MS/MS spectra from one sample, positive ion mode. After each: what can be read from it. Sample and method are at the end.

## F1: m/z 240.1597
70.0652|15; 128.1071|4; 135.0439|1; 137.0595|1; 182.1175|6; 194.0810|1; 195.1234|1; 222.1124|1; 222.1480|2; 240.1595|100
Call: Ion formula C13H22NO3+; adduct and structure open. Eluted at 132 s.
Peak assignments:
  240.1595 = C13H22NO3+ precursor
  222.1480 = C13H20NO2+ (loss of H2O)
  182.1175 = C10H16NO2+ (loss of C3H6O)
  137.0595 = C8H9O2+ (loss of C5H13NO)
  128.1071 = C7H14NO+ (loss of C6H8O2)
  70.0652 = C4H8N+ (loss of C9H14O3)

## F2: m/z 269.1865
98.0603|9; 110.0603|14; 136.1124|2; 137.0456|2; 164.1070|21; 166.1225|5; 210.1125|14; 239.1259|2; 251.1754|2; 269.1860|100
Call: Ion formula C14H25N2O3+; adduct and structure open. Eluted at 142 s.
Peak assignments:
  269.1860 = C14H25N2O3+ precursor
  251.1754 = C14H23N2O2+ (loss of H2O)
  210.1125 = C11H16NO3+ (loss of C3H9N)
  166.1225 = C10H16NO+ (loss of C4H9NO2)
  164.1070 = C10H14NO+ (loss of C4H11NO2)
  136.1124 = C9H14N+ (loss of C5H11NO3)
  110.0603 = C6H8NO+ (loss of C8H17NO2)
  98.0603 = C5H8NO+ (loss of C9H17NO2)

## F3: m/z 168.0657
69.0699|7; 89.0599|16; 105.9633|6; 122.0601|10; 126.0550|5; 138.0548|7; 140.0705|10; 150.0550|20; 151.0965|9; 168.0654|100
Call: Ion formula C8H10NO3+; adduct and structure open. Eluted at 142 s.
Peak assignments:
  168.0654 = C8H10NO3+ precursor
  150.0550 = C8H8NO2+ (loss of H2O)
  140.0705 = C7H10NO2+ (loss of CO)
  138.0548 = C7H8NO2+ (loss of CH2O)
  126.0550 = C6H8NO2+ (loss of C2H2O)
  122.0601 = C7H8NO+ (loss of CH2O2)
  69.0699 = C5H9+ (loss of C3HNO3)

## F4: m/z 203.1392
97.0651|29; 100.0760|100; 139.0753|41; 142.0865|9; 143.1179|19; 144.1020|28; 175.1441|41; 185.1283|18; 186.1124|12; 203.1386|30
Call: Ion formula C9H19N2O3+; adduct and structure open. Eluted at 144 s.
Peak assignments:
  203.1386 = C9H19N2O3+ precursor
  186.1124 = C9H16NO3+ (loss of NH3)
  185.1283 = C9H17N2O2+ (loss of H2O)
  175.1441 = C8H19N2O2+ (loss of CO)
  144.1020 = C7H14NO2+ (loss of C2H5NO)
  143.1179 = C7H15N2O+ (loss of C2H4O2)
  142.0865 = C7H12NO2+ (loss of C2H7NO)
  139.0753 = C8H11O2+ (loss of CH8N2O)
  100.0760 = C5H10NO+ (loss of C4H9NO2)
  97.0651 = C6H9O+ (loss of C3H10N2O2)

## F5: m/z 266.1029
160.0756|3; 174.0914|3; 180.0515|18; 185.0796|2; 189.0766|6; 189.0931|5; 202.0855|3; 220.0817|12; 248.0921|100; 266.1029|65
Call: Ion formula C13H16NO5+; adduct and structure open. Eluted at 147 s.
Chance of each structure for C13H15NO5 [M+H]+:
  CC12C=CC3(O1)C(C(=O)N1CCCOC13)C2C(=O)O: 33%
  Pyranterrone F, CCCC=Cc1oc2c(c(=O)c1O)C(=O)NC2CO: 7%
  none of these: 60%
Peak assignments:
  266.1029 = C13H16NO5+ precursor
  248.0921 = C13H14NO4+ (loss of H2O)
  189.0766 = C8H13O5+ (loss of C5H3N)

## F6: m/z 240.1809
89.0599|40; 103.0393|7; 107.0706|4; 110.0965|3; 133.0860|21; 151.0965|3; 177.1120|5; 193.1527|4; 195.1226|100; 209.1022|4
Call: Likely formula C10H22O5 ([M+NH4]+, ion C10H26NO5+). Class: Organooxygen compounds. Eluted at 153 s.
Chance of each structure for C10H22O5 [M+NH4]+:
  3,6,9,12-Tetraoxatetradecan-1-ol, CCOCCOCCOCCOCCO: 41%
  none of these: 59%
Peak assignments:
  195.1226 = C8H19O5+ (loss of C2H7N)
  177.1120 = C8H17O4+ (loss of C2H9NO)
  107.0706 = C4H11O3+ (loss of C6H15NO2)
  103.0393 = C4H7O3+ (loss of C6H19NO2)
  89.0599 = C4H9O2+ (loss of C6H17NO3)

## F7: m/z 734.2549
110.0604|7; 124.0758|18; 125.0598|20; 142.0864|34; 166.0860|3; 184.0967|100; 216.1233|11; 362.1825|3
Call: Precursor ion composition C24H48NO24+; no structure assigned. Eluted at 161 s.
Peak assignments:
  216.1233 = C10H18NO4+
  184.0967 = C9H14NO3+
  125.0598 = C7H9O2+

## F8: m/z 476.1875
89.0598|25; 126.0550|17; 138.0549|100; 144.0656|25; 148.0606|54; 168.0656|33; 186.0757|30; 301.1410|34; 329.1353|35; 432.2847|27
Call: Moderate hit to (anNAM)-Ae, CC(=O)NC1C2OCC(O2)C(O)C1OC(C)C(=O)NC(C)C(=O)NC(CCC(=O)O)C(=O)O; C19H29N3O11 as [M+H]+. The formula is firmer than the structure. Belongs to Carboxylic acids and derivatives. Eluted at 166 s.
Peak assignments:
  329.1353 = C14H21N2O7+ (loss of C5H9NO4)
  301.1410 = C13H21N2O6+ (loss of C6H9NO5)
  186.0757 = C8H12NO4+
  168.0656 = C8H10NO3+
  148.0606 = C5H10NO4+
  144.0656 = C6H10NO3+
  138.0549 = C7H8NO2+
  126.0550 = C6H8NO2+

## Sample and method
Source given for the study: Cyanobacteria
Acquired on: Q Exactive
Study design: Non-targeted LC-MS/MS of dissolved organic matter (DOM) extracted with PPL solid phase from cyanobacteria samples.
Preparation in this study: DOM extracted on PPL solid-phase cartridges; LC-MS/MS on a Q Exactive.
Material: dissolved organic matter PPL extract
Extract: PPL solid phase extraction
Dataset: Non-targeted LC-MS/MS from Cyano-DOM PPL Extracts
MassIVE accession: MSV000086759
